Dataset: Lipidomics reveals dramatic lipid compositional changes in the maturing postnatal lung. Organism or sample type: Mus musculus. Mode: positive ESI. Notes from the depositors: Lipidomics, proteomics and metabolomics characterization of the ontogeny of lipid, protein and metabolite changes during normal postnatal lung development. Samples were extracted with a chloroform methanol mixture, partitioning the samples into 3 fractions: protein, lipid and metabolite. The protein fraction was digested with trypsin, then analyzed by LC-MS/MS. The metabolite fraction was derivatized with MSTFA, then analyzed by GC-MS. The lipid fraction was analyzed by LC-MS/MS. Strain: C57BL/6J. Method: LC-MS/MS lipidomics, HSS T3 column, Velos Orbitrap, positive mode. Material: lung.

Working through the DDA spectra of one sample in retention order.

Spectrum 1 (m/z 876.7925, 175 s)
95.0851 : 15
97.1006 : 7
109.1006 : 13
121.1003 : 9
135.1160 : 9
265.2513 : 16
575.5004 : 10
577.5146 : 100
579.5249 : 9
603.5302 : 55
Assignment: Lipid: TG 52:2 (C55H102O6, [M+NH4]+).

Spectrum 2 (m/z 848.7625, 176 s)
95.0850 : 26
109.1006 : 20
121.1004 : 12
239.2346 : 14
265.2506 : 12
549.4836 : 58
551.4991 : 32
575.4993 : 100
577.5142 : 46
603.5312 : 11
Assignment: Lipid: TG 50:2 (C53H98O6, [M+NH4]+). Sum composition; the individual chains are not resolved.

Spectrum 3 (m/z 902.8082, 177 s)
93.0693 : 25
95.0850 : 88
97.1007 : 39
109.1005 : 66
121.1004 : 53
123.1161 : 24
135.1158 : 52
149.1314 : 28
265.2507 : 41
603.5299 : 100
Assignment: Lipid: TG 54:3 (C57H104O6, [M+NH4]+).

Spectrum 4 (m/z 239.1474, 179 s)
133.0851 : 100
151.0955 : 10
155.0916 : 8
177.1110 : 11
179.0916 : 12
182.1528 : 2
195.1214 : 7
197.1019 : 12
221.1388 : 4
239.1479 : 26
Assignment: Best structure, with high confidence: pentaethylene glycol, OCCOCCOCCOCCOCCO (C10H22O6, [M+H]+). (p = 0.91).
Chance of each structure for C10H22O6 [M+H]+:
pentaethylene glycol, OCCOCCOCCOCCOCCO, p=91%
not listed, p=9%

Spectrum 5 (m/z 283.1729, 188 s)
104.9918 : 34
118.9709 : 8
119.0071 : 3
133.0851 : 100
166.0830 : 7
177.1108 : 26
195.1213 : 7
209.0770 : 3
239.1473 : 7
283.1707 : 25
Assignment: Peaks explained: 239.1473 C10H23O6+, 195.1213 C8H19O5+, 177.1108 C8H17O4+, 133.0851 C6H13O3+. Best structure, with high confidence: Hexaethylene glycol, OCCOCCOCCOCCOCCOCCO (C12H26O7, [M+H]+). (p = 0.92).
Chance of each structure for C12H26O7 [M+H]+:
Hexaethylene glycol, OCCOCCOCCOCCOCCOCCO, p=92%
not listed, p=8%

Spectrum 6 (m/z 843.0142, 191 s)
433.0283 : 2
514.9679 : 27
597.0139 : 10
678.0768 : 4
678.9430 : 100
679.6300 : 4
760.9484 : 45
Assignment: Not annotated.

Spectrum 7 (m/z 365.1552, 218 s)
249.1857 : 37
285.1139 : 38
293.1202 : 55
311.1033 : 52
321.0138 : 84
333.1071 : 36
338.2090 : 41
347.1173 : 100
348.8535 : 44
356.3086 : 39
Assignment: Unassigned.

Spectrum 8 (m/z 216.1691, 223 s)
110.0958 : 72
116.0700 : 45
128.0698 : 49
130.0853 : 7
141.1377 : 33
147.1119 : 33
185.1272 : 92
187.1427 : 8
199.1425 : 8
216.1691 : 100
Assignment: Main product ions: 185.1272 C9H17N2O2+, 128.0698 C6H10NO2+, 116.0700 C5H10NO2+, 110.0958 C7H12N+. Ion C10H22N3O2+, likely [M+H]+ of C10H21N3O2; structure open. Likely class: Carboxylic acids and derivatives. (p = 0.82)

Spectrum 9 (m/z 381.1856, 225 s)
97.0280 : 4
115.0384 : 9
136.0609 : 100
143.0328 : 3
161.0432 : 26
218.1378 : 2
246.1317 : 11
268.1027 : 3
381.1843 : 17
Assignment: Ion C16H25N6O5+, likely [M+H]+ of C16H24N6O5; structure open. (p = 0.97)

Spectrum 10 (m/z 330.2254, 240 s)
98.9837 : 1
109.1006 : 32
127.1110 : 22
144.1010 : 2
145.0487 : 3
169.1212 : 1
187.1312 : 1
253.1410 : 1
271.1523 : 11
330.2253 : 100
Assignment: The ion is C17H32NO5+. (p = 0.96)

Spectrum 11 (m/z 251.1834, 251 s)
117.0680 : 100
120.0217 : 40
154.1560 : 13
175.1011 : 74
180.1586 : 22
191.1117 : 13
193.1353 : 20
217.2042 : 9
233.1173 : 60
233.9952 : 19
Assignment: No confident match or formula.

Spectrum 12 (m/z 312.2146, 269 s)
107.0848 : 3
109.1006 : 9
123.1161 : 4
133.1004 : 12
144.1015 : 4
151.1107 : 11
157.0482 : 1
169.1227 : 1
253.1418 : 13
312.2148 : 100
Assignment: Fragment formulas: 253.1418 C14H21O4+, 133.1004 C10H13+. The ion is C17H30NO4+. Likely class: Fatty Acyls. (p = 0.99)
